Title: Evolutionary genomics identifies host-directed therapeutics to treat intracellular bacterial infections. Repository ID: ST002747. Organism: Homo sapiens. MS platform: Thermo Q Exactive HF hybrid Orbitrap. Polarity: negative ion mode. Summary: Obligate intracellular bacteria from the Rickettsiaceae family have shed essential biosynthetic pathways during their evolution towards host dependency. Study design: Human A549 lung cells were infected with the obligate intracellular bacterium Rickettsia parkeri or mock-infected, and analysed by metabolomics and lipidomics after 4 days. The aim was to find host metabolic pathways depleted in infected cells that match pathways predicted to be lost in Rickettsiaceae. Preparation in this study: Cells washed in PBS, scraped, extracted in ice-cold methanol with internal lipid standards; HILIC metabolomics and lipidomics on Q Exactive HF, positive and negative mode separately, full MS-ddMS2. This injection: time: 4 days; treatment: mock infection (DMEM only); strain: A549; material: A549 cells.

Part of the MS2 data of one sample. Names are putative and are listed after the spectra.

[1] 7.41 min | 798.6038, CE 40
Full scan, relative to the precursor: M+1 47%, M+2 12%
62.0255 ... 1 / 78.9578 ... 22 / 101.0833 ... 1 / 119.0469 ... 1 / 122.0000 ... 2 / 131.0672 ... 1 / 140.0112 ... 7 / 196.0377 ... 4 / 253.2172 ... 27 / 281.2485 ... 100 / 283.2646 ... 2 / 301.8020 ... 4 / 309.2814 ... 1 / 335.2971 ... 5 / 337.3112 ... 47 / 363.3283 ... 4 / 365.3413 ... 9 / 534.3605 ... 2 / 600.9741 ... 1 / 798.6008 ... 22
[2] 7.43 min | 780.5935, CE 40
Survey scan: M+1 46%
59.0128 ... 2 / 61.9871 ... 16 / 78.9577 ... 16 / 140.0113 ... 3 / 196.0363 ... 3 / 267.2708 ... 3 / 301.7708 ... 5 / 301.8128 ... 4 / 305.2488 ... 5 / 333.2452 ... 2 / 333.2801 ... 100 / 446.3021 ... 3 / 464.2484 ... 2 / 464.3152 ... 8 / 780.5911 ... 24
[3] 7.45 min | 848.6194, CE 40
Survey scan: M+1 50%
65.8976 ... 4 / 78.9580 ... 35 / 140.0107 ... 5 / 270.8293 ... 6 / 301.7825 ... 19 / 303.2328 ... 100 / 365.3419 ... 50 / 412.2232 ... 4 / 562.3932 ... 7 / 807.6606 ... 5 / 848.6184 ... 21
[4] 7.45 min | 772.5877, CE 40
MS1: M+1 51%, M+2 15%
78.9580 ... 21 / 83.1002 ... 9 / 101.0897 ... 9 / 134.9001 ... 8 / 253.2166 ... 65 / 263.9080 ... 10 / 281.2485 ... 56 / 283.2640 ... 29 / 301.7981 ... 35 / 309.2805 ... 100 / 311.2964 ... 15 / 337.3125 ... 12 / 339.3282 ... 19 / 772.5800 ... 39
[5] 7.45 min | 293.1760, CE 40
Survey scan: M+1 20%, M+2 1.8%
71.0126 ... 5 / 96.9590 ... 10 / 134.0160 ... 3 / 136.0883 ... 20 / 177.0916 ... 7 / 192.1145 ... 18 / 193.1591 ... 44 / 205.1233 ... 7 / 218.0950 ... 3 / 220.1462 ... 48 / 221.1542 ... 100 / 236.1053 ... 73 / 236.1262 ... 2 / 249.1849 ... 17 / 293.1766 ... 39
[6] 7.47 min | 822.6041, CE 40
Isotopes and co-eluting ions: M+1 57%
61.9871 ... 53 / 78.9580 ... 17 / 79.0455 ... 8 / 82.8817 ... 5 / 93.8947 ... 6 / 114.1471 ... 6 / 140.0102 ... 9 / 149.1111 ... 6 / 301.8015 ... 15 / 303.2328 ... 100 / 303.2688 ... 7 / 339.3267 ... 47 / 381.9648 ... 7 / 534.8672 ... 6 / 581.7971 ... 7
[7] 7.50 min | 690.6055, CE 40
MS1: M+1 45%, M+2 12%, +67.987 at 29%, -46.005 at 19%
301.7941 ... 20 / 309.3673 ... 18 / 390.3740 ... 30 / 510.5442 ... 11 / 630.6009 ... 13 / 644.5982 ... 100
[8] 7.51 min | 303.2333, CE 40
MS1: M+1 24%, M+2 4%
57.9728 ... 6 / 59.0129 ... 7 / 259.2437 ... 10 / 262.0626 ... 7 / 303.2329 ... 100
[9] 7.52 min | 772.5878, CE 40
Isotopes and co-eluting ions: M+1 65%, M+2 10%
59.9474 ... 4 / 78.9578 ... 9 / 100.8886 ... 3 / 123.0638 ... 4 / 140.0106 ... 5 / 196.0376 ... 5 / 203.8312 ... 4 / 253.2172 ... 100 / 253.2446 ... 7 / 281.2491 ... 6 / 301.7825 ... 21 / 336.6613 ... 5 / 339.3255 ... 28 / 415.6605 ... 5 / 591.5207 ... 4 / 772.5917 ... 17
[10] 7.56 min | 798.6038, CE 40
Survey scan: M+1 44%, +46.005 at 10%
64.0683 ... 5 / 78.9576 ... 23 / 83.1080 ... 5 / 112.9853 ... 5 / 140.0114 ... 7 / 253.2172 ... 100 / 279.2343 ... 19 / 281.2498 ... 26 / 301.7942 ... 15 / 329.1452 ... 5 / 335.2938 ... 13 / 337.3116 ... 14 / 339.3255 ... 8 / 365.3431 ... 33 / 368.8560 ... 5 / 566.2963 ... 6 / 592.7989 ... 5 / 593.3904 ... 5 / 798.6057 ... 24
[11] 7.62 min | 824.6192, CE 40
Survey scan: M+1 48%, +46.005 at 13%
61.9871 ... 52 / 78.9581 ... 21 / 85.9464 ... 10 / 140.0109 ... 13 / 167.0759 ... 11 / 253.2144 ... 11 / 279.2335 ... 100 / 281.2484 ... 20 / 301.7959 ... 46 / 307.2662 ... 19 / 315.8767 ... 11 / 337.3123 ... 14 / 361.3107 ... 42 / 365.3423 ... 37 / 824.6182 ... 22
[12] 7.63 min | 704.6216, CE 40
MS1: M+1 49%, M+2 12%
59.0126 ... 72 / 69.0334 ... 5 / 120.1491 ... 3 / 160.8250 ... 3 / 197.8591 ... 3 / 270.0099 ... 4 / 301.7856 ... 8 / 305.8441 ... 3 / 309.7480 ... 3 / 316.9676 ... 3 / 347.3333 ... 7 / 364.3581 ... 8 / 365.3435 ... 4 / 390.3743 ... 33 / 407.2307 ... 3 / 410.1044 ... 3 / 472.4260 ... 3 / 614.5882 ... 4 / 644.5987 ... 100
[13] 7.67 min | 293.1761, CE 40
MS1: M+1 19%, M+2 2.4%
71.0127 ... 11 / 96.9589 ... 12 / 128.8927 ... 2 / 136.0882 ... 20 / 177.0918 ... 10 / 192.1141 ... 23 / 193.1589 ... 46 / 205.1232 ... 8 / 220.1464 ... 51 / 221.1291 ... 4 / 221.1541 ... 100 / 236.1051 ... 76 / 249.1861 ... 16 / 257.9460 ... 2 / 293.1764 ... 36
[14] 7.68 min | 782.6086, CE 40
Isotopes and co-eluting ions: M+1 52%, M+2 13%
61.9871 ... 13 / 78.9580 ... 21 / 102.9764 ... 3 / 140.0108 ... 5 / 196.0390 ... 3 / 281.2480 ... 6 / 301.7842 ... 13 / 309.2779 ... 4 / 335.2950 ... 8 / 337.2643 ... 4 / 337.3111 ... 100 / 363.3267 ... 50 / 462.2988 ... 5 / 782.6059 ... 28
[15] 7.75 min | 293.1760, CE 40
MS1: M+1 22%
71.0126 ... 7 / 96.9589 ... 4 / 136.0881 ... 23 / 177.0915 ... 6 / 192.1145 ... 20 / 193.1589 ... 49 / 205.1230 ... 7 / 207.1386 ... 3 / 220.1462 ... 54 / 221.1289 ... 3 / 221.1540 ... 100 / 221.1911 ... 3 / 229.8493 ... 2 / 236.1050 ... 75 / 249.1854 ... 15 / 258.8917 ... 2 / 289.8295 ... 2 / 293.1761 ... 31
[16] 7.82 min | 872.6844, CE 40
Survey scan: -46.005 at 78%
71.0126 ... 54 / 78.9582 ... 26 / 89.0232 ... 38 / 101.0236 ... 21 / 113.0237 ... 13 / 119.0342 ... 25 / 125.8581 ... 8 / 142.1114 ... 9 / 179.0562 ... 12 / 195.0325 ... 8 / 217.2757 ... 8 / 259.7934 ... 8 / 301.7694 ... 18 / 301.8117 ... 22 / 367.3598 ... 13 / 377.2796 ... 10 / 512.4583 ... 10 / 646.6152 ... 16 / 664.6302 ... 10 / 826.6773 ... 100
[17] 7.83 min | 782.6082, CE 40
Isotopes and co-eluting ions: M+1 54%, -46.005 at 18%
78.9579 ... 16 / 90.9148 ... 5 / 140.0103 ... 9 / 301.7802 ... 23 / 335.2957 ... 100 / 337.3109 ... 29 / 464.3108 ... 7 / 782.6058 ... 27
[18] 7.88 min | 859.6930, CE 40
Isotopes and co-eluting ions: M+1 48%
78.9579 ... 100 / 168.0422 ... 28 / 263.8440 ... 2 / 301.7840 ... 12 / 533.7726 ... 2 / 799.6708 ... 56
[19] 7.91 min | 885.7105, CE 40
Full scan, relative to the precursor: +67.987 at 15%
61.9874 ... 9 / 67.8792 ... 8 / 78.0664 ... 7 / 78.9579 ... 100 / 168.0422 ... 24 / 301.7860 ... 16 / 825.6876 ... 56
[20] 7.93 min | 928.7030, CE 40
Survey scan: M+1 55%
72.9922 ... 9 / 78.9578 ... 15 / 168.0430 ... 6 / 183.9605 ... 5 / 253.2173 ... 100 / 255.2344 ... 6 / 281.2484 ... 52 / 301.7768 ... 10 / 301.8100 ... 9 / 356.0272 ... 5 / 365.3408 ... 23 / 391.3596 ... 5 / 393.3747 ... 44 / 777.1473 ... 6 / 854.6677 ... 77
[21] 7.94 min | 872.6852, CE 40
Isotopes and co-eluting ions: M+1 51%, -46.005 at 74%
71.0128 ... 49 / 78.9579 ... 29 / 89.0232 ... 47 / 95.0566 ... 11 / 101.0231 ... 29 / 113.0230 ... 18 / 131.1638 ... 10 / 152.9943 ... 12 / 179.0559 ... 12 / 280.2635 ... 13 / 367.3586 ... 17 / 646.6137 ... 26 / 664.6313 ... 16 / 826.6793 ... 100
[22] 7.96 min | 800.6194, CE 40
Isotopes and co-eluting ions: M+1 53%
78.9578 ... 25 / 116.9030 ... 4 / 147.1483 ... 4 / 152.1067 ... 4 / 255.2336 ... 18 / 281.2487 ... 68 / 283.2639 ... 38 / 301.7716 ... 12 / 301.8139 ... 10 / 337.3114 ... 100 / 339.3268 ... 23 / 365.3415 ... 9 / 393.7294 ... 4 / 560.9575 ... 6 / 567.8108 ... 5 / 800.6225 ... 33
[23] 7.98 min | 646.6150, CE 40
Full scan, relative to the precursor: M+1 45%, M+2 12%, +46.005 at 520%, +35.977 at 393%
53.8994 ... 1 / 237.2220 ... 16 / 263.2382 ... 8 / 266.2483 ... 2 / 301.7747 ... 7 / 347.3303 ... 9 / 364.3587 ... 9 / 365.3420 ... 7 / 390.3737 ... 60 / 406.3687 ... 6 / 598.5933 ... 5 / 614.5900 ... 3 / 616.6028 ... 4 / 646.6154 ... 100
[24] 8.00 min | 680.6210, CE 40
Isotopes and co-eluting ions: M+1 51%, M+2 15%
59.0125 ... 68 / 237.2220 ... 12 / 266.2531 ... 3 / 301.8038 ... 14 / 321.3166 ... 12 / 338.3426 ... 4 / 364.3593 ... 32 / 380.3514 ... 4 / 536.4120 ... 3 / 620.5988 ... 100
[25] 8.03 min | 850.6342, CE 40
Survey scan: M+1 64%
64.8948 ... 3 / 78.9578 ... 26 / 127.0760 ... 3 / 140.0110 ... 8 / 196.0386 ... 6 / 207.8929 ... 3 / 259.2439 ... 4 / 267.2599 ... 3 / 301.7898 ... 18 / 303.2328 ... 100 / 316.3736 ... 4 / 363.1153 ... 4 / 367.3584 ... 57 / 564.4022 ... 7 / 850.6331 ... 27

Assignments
1 (798.6038): Level 3: PE 18:1_22:1 | C45H86NO8P | [M-H]-. Double-bond positions are not determined.
Fragment ions: 798.6008 precursor; 365.3413 C24H45O2-; 337.3112 C22H41O2-; 281.2485 C18H33O2-; 253.2172 C16H29O2-; 140.0112 C2H7NO4P-
2 (780.5935): The ion is C45H83NO7P-.
Fragment ions: 780.5911 precursor; 464.3152 C23H47NO6P-; 333.2801 C22H37O2-; 305.2488 C20H33O2-
3 (848.6194): Head-group and chain ions give phosphatidylethanolamine: PE 20:4_24:1, C49H88NO8P, [M-H]-.
Fragment ions: 848.6184 precursor; 365.3419 C24H45O2-; 303.2328 C20H31O2-; 140.0107 C2H7NO4P-
4 (772.5877): [M-H]- of PE 38:1, C43H84NO8P.
Fragment ions: 772.5800 precursor; 309.2805 C20H37O2-; 283.2640 C18H35O2-; 281.2485 C18H33O2-; 253.2166 C16H29O2-; 78.9580 O3P-
5 (293.1760): Precursor ion composition C17H25O4-; no structure assigned.
Fragment ions: 293.1766 precursor; 249.1849 C16H25O2- loss of CO2; 236.1053 C13H16O4-•; 221.1542 C14H21O2- loss of C3H4O2; 220.1462 C14H20O2-•; 205.1233 C13H17O2- loss of C4H8O2; 193.1591 C13H21O-; 192.1145 C12H16O2-•; 177.0916 C11H13O2-; 136.0883 C9H12O-•
6 (822.6041): Fragments are those of a phosphatidylethanolamine. Mass fits PE 20:4_22:0, C47H86NO8P, as [M-H]-.
Fragment ions: 339.3267 C22H43O2-; 303.2688 C21H35O-; 303.2328 C20H31O2-
7 (690.6055): The ion is C43H80NO5-.
Fragment ions: 644.5982 C42H78NO3- loss of CH2O2; 390.3740 C26H48NO-
8 (303.2333): The ion is C20H31O2-. Possibly formed in the source.
Fragment ions: 303.2329 precursor; 259.2437 C19H31- loss of CO2; 59.0129 C2H3O2-
9 (772.5878): Level 3: PE 16:1_22:0 | C43H84NO8P | [M-H]-.
Fragment ions: 772.5917 precursor; 339.3255 C22H43O2-; 281.2491 C18H33O2-; 253.2172 C16H29O2-; 196.0376 C5H11NO5P-
10 (798.6038): phosphatidylethanolamine; PE 40:2; C45H86NO8P; [M-H]-.
Fragment ions: 798.6057 precursor; 365.3431 C24H45O2-; 339.3255 C22H43O2-; 337.3116 C22H41O2-; 253.2172 C16H29O2-; 140.0114 C2H7NO4P-
11 (824.6192): phosphatidylethanolamine; PE 18:2_24:1; C47H88NO8P; [M-H]-.
Fragment ions: 824.6182 precursor; 365.3423 C24H45O2-; 361.3107 C24H41O2-; 281.2484 C18H33O2-; 279.2335 C18H31O2-; 140.0109 C2H7NO4P-; 78.9581 O3P-
12 (704.6216): The ion is C44H82NO5-.
Fragment ions: 644.5987 C42H78NO3- loss of C2H4O2; 614.5882 C41H76NO2- loss of C3H6O3; 390.3743 C26H48NO-; 364.3581 C24H46NO-
13 (293.1761): Precursor ion composition C17H25O4-; no structure assigned.
Fragment ions: 293.1764 precursor; 249.1861 C16H25O2- loss of CO2; 236.1051 C13H16O4-•; 221.1541 C14H21O2- loss of C3H4O2; 220.1464 C14H20O2-•; 205.1232 C13H17O2- loss of C4H8O2; 193.1589 C13H21O-; 177.0918 C11H13O2-
14 (782.6086): The ion is C45H85NO7P-.
Fragment ions: 782.6059 precursor; 462.2988 C23H45NO6P-; 363.3267 C24H43O2-; 337.3111 C22H41O2-; 335.2950 C22H39O2-; 281.2480 C18H33O2-; 140.0108 C2H7NO4P-; 78.9580 O3P-
15 (293.1760): Formula only (level 4): ion C17H25O4-; adduct uncertain.
Fragment ions: 293.1761 precursor; 249.1854 C16H25O2- loss of CO2; 236.1050 C13H16O4-•; 221.1540 C14H21O2- loss of C3H4O2; 220.1462 C14H20O2-•; 205.1230 C13H17O2- loss of C4H8O2; 193.1589 C13H21O-; 192.1145 C12H16O2-•; 177.0915 C11H13O2-
16 (872.6844): The ion is C49H94NO11-.
Fragment ions: 826.6773 C48H92NO9- loss of CH2O2; 646.6152 C42H80NO3-; 179.0562 C6H11O6-; 119.0342 C4H7O4-; 113.0237 C5H5O3-; 101.0236 C4H5O3-
17 (782.6082): The ion is C45H85NO7P-. Class: Glycerophospholipids.
Fragment ions: 782.6058 precursor; 337.3109 C22H41O2-; 335.2957 C22H39O2-
18 (859.6930): Fragments are those of a sphingomyelin. Mass fits SM 42:1;O2, C47H95N2O6P, as [M+HCOO]-.
Fragment ions: 799.6708 C46H92N2O6P- loss of C2H4O2; 168.0422 C4H11NO4P-
19 (885.7105): sphingomyelin; SM 44:2;O2; C49H97N2O6P; [M+HCOO]-.
Fragment ions: 168.0422 C4H11NO4P-
20 (928.7030): PC 42:2, C50H96NO8P, [M+CH3COO]-; phosphatidylcholine by its class-specific fragments.
Fragment ions: 281.2484 C18H33O2-; 253.2173 C16H29O2-; 168.0430 C4H11NO4P-; 72.9922 C2HO3-
21 (872.6852): The ion is C49H94NO11-.
Fragment ions: 826.6793 C48H92NO9- loss of CH2O2; 646.6137 C42H80NO3-; 367.3586 C24H47O2-; 280.2635 C18H34NO-; 179.0559 C6H11O6-; 71.0128 C3H3O2-
22 (800.6194): Ion C45H87NO8P-, likely [M-H]- of C45H88NO8P; structure open. Class: Glycerophospholipids.
Fragment ions: 800.6225 precursor; 365.3415 C24H45O2-; 339.3268 C22H43O2-; 337.3114 C22H41O2-; 283.2639 C18H35O2-; 281.2487 C18H33O2-; 255.2336 C16H31O2-
23 (646.6150): The ion is C42H80NO3-.
Fragment ions: 646.6154 precursor; 616.6028 C41H78NO2- loss of CH2O; 598.5933 C41H76NO- loss of CH4O2; 406.3687 C26H48NO2-; 390.3737 C26H48NO-; 365.3420 C24H45O2-; 364.3587 C24H46NO-; 263.2382 C18H31O-; 237.2220 C16H29O-
24 (680.6210): The ion is C42H82NO5-.
Fragment ions: 620.5988 C40H78NO3- loss of C2H4O2; 321.3166 C22H41O-; 237.2220 C16H29O-
25 (850.6342): phosphatidylethanolamine; PE 20:4_24:0; C49H90NO8P; [M-H]-.
Fragment ions: 850.6331 precursor; 564.4022 C29H59NO7P-; 367.3584 C24H47O2-; 303.2328 C20H31O2-; 196.0386 C5H11NO5P-; 140.0110 C2H7NO4P-
